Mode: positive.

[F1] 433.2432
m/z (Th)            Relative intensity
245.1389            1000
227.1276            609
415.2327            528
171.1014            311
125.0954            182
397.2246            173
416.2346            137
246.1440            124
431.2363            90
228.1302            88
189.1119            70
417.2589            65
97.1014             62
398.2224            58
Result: Tentative composition C21H37O9+. RT 267 s.
Peak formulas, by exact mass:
- m/z 415.2327 C21H35O8+ (H2O lost)
- m/z 397.2246 C21H33O7+ (2 H2O lost)
- m/z 245.1389 C12H21O5+ (C9H16O4 lost)
- m/z 227.1276 C12H19O4+
- m/z 189.1119 C9H17O4+
- m/z 171.1014 C9H15O3+
- m/z 125.0954 C8H13O+
- m/z 97.1014 C7H13+

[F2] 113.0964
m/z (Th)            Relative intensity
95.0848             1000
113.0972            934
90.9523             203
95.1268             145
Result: Ion C7H13O+, likely [M+H]+ of C7H12O; structure open. Estimated probability 0.91. RT 179 s.
Possible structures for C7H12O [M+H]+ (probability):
- 30% 2-methylcyclohexanone, CC1CCCCC1=O
- 6% 5-Methyl-5-hexen-2-one, C=C(C)CCC(C)=O
- 64% something else
Peak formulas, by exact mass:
- m/z 113.0972 C7H13O+ (precursor)
- m/z 95.0848 C7H11+ (H2O lost)

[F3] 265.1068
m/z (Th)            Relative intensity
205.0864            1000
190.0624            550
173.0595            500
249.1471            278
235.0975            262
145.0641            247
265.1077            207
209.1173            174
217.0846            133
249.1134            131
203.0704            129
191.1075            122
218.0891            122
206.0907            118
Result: The ion is C14H17O5+. Estimated probability 1.00. RT 197 s.
Peak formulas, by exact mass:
- m/z 265.1077 C14H17O5+ (precursor)
- m/z 235.0975 C13H15O4+ (CH2O lost)
- m/z 217.0846 C13H13O3+ (CH4O2 lost)
- m/z 209.1173 C12H17O3+ (C2O2 lost)
- m/z 205.0864 C12H13O3+ (C2H4O2 lost)
- m/z 203.0704 C12H11O3+ (C2H6O2 lost)
- m/z 191.1075 C12H15O2+ (C2H2O3 lost)
- m/z 190.0624 C11H10O3+•
- m/z 173.0595 C11H9O2+ (C3H8O3 lost)
- m/z 145.0641 C10H9O+ (C4H8O4 lost)

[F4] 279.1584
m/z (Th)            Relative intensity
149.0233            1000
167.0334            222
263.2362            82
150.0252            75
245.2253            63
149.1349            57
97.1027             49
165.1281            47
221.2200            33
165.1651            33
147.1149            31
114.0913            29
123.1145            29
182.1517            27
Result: Ion C16H23O4+, likely [M+H]+ of C16H22O4; structure open. Class: Benzene and substituted derivatives. Estimated probability 0.90. RT 355 s.
Peak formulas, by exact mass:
- m/z 167.0334 C8H7O4+ (C8H16 lost)
- m/z 165.1281 C11H17O+ (C5H6O3 lost)
- m/z 149.0233 C8H5O3+ (C8H18O lost)

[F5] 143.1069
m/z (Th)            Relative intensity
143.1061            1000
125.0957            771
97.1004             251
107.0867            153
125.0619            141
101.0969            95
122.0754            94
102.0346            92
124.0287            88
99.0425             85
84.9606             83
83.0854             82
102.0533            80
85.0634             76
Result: The ion is C8H15O2+. Estimated probability 1.00. RT 118 s.
Possible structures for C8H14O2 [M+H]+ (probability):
- 18% CCCC1CCCC(=O)O1
- 10% gamma-Octanolactone, CCCCC1CCC(=O)O1
- 9% 4,6-dimethyloxepan-2-one, CC1COC(=O)CC(C)C1
- 3% 5-butyloxolan-3-one, CCCCC1CC(=O)CO1
- 60% something else
Peak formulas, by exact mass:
- m/z 143.1061 C8H15O2+ (precursor)
- m/z 125.0957 C8H13O+ (H2O lost)
- m/z 101.0969 C6H13O+ (C2H2O lost)
- m/z 97.1004 C7H13+ (CH2O2 lost)
- m/z 83.0854 C6H11+ (C2H4O2 lost)

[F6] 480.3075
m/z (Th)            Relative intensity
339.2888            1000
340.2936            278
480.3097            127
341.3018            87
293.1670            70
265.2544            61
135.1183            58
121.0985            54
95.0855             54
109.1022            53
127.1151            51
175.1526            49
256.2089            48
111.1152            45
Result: Level 3: LPE 18:1 | C23H46NO7P | [M+H]+. RT 366 s.
Peak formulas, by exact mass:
- m/z 480.3097 C23H47NO7P+ (precursor)
- m/z 339.2888 C21H39O3+ (C2H8NO4P lost)
- m/z 265.2544 C18H33O+
- m/z 109.1022 C8H13+
- m/z 95.0855 C7H11+

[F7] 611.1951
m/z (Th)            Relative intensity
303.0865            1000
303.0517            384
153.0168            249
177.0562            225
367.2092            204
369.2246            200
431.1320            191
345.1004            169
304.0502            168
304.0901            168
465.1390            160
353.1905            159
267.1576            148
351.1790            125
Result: [M+H]+ of C28H34O15: Hesperidin, COc1ccc(C2CC(=O)c3c(O)cc(OC4OC(COC5OC(C)C(O)C(O)C5O)C(O)C(O)C4O)cc3O2)cc1O, or an isomer much like it. Estimated probability 0.94. RT 184 s.
Possible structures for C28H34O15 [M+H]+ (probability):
- 24% Neohesperidin, COc1ccc(C2CC(=O)c3c(O)cc(OC4OC(CO)C(O)C(O)C4OC4OC(C)C(O)C(O)C4O)cc3O2)cc1O
- 11% Hesperidin, COc1ccc(C2CC(=O)c3c(O)cc(OC4OC(COC5OC(C)C(O)C(O)C5O)C(O)C(O)C4O)cc3O2)cc1O
- 6% Clematin, COc1cc(C2CC(=O)c3c(O)cc(OC4OC(COC5OC(C)C(O)C(O)C5O)C(O)C(O)C4O)cc3O2)ccc1O
- 5% COc1cc(C2CC(=O)c3c(O)cc(OC4OC(CO)C(O)C(O)C4OC4OC(C)C(O)C(O)C4O)cc3O2)ccc1O
- 5% COc1ccc(C=CC(=O)c2c(O)cc(OC3OC(CO)C(O)C(O)C3OC3OC(C)C(O)C(O)C3O)cc2O)cc1O
- 49% something else
Peak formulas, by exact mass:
- m/z 465.1390 C22H25O11+ (C6H10O4 lost)
- m/z 431.1320 C22H23O9+ (C6H12O6 lost)
- m/z 367.2092 C20H31O6+
- m/z 353.1905 C26H25O+
- m/z 351.1790 C19H27O6+
- m/z 345.1004 C11H21O12+
- m/z 303.0865 C16H15O6+
- m/z 303.0517 C15H11O7+
- m/z 267.1576 C15H23O4+

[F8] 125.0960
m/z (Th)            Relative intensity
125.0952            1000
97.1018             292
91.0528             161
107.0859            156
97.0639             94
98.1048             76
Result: The ion is C8H13O+. Estimated probability 1.00. RT 216 s.
Possible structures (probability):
- 25% ethyl 3-hexenoate, CCC=CCC(=O)OCC as [M+H-H2O]+
- 4% 2,3,4-trimethylcyclopent-3-en-1-one, CC1=C(C)C(C)C(=O)C1 as [M+H]+
- 4% 1-(1,2-dimethyl-3-methylidenecyclopropyl)ethanone, C=C1C(C)C1(C)C(C)=O as [M+H]+
- 3% 5-Methyl-3-methylene-5-hexen-2-one, C=C(C)CC(=C)C(C)=O as [M+H]+
- 64% something else
Peak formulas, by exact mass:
- m/z 125.0952 C8H13O+ (precursor)
- m/z 107.0859 C8H11+ (H2O lost)
- m/z 97.1018 C7H13+ (CO lost)
- m/z 97.0639 C6H9O+ (C2H4 lost)

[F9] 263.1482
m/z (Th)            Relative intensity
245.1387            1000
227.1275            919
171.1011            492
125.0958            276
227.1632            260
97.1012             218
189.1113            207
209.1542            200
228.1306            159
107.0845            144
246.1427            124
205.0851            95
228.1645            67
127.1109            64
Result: Ion C12H23O6+, likely [M+H]+ of C12H22O6; structure open. Class: Hydroxy acids and derivatives. Estimated probability 0.95. RT 194 s.
Peak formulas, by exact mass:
- m/z 245.1387 C12H21O5+ (H2O lost)
- m/z 227.1275 C12H19O4+ (2 H2O lost)
- m/z 189.1113 C9H17O4+ (C3H6O2 lost)
- m/z 171.1011 C9H15O3+ (C3H8O3 lost)
- m/z 127.1109 C8H15O+ (C4H8O5 lost)
- m/z 125.0958 C8H13O+ (C4H10O5 lost)
- m/z 107.0845 C8H11+ (C4H12O6 lost)
- m/z 97.1012 C7H13+ (C5H10O6 lost)

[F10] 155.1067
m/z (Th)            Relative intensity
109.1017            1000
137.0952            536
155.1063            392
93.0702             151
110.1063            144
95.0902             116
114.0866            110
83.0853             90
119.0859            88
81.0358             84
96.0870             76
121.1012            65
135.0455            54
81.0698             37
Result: The ion is C9H15O2+. Estimated probability 1.00. RT 268 s.
Peak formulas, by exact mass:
- m/z 155.1063 C9H15O2+ (precursor)
- m/z 137.0952 C9H13O+ (H2O lost)
- m/z 119.0859 C9H11+ (2 H2O lost)
- m/z 109.1017 C8H13+ (CH2O2 lost)
- m/z 93.0702 C7H9+ (C2H6O2 lost)
- m/z 83.0853 C6H11+ (C3H4O2 lost)

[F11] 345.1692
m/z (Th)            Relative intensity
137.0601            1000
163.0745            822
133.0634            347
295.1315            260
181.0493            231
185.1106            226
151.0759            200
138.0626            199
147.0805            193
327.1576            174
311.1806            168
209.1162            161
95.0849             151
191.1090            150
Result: The ion is C20H25O5+. Estimated probability 1.00. RT 192 s.
Peak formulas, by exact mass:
- m/z 327.1576 C20H23O4+ (H2O lost)
- m/z 295.1315 C19H19O3+ (CH6O2 lost)
- m/z 209.1162 C12H17O3+ (C8H8O2 lost)
- m/z 181.0493 C9H9O4+ (C11H16O lost)
- m/z 163.0745 C10H11O2+ (C10H14O3 lost)
- m/z 151.0759 C9H11O2+ (C11H14O3 lost)
- m/z 147.0805 C10H11O+ (C10H14O4 lost)
- m/z 137.0601 C8H9O2+
- m/z 95.0849 C7H11+

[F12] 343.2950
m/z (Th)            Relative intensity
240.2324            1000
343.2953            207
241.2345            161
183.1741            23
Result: The ion is C19H39N2O3+. Class: Carboxylic acids and derivatives. Estimated probability 1.00. RT 292 s.
Peak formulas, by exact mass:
- m/z 343.2953 C19H39N2O3+ (precursor)
- m/z 240.2324 C15H30NO+ (C4H9NO2 lost)

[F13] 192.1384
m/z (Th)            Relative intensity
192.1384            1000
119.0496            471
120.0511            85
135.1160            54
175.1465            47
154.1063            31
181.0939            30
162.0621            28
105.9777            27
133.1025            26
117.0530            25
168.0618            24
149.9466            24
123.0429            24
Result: The ion is C12H18NO+. Class: Benzene and substituted derivatives. Estimated probability 1.00. RT 261 s.
Peak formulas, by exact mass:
- m/z 192.1384 C12H18NO+ (precursor)
- m/z 135.1160 C10H15+ (C2H3NO lost)
- m/z 119.0496 C8H7O+ (C4H11N lost)

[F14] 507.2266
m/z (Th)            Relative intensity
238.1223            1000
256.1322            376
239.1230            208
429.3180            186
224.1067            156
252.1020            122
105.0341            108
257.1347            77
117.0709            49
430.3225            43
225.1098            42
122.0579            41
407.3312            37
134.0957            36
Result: C32H30N2O4, [M+H]+: Asperphenamate or an isomer (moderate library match). O=C(NC(COC(=O)C(Cc1ccccc1)NC(=O)c1ccccc1)Cc1ccccc1)c1ccccc1. Belongs to Organic acids and derivatives / Carboxylic acids and derivatives. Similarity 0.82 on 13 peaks. RT 362 s.
Peak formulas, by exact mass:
- m/z 256.1322 C16H18NO2+
- m/z 252.1020 C16H14NO2+
- m/z 238.1223 C16H16NO+
- m/z 224.1067 C15H14NO+
- m/z 134.0957 C9H12N+
- m/z 117.0709 C9H9+
- m/z 105.0341 C7H5O+

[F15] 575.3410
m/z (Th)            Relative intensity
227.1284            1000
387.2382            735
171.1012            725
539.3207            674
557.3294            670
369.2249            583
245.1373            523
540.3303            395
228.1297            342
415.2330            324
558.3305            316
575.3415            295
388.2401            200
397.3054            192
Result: Ion C29H51O11+, likely [M+H]+ of C29H50O11; structure open. Class: Glycerolipids. Estimated probability 0.92. RT 323 s.
Peak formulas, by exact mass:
- m/z 575.3415 C29H51O11+ (precursor)
- m/z 557.3294 C29H49O10+ (H2O lost)
- m/z 540.3303 C29H48O9+•
- m/z 539.3207 C29H47O9+ (2 H2O lost)
- m/z 415.2330 C21H35O8+ (C8H16O3 lost)
- m/z 387.2382 C20H35O7+ (C9H16O4 lost)
- m/z 369.2249 C20H33O6+
- m/z 245.1373 C12H21O5+
- m/z 227.1284 C12H19O4+
- m/z 171.1012 C9H15O3+

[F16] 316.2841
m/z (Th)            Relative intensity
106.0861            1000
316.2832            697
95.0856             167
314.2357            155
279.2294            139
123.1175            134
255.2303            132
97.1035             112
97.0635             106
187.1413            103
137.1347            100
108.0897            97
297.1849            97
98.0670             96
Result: The ion is C18H38NO3+. Estimated probability 0.99. RT 371 s.
Peak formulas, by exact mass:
- m/z 316.2832 C18H38NO3+ (precursor)
- m/z 255.2303 C16H31O2+ (C2H7NO lost)
- m/z 123.1175 C9H15+ (C9H23NO3 lost)
- m/z 106.0861 C4H12NO2+
- m/z 95.0856 C7H11+

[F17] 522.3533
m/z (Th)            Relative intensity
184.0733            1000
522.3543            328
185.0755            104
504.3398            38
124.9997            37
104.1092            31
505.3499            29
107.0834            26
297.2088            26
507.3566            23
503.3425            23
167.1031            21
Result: The ion is C26H53NO7P+. Class: Glycerophospholipids. Estimated probability 1.00. RT 367 s.
Peak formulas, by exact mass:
- m/z 522.3543 C26H53NO7P+ (precursor)
- m/z 184.0733 C5H15NO4P+

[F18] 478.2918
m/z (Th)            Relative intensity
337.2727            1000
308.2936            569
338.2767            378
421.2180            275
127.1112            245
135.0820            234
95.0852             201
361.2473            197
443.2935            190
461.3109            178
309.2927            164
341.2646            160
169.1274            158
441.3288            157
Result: Level 3: LPE 18:2 | C23H44NO7P | [M+H]+. RT 346 s.
Peak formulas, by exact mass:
- m/z 337.2727 C21H37O3+ (C2H8NO4P lost)
- m/z 308.2936 C20H38NO+ (C3H7O6P lost)
- m/z 127.1112 C8H15O+
- m/z 95.0852 C7H11+

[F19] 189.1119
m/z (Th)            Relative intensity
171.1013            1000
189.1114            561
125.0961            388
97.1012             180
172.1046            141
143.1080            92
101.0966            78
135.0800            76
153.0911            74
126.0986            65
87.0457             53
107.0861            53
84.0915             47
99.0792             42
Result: Neutral formula C9H16O4 ([M+H]+); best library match Azelaic acid, SMILES OC(=O)CCCCCCCC(=O)O. Compound class: Lipids and lipid-like molecules / Fatty Acyls. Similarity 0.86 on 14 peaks. RT 199 s.
Peak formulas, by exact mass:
- m/z 189.1114 C9H17O4+ (precursor)
- m/z 171.1013 C9H15O3+ (H2O lost)
- m/z 153.0911 C9H13O2+ (2 H2O lost)
- m/z 135.0800 C9H11O+ (3 H2O lost)
- m/z 125.0961 C8H13O+ (CH2O2 + H2O lost)
- m/z 107.0861 C8H11+ (CH6O4 lost)
- m/z 101.0966 C6H13O+ (C3H4O3 lost)
- m/z 97.1012 C7H13+ (C2H4O4 lost)

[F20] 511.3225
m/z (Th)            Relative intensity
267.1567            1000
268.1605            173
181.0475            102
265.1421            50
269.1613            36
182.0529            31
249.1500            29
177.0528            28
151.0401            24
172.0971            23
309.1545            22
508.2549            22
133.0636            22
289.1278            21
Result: The ion is C26H48NaO8+. Estimated probability 0.98. RT 192 s.
Peak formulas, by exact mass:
- m/z 267.1567 C13H24NaO4+
- m/z 181.0475 C7H10NaO4+

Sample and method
Sample origin: Homo sapiens
Mass spectrometer: maXis
Sample: material: skin of right hand
Title: Amazon urbanization skin and environmental samples
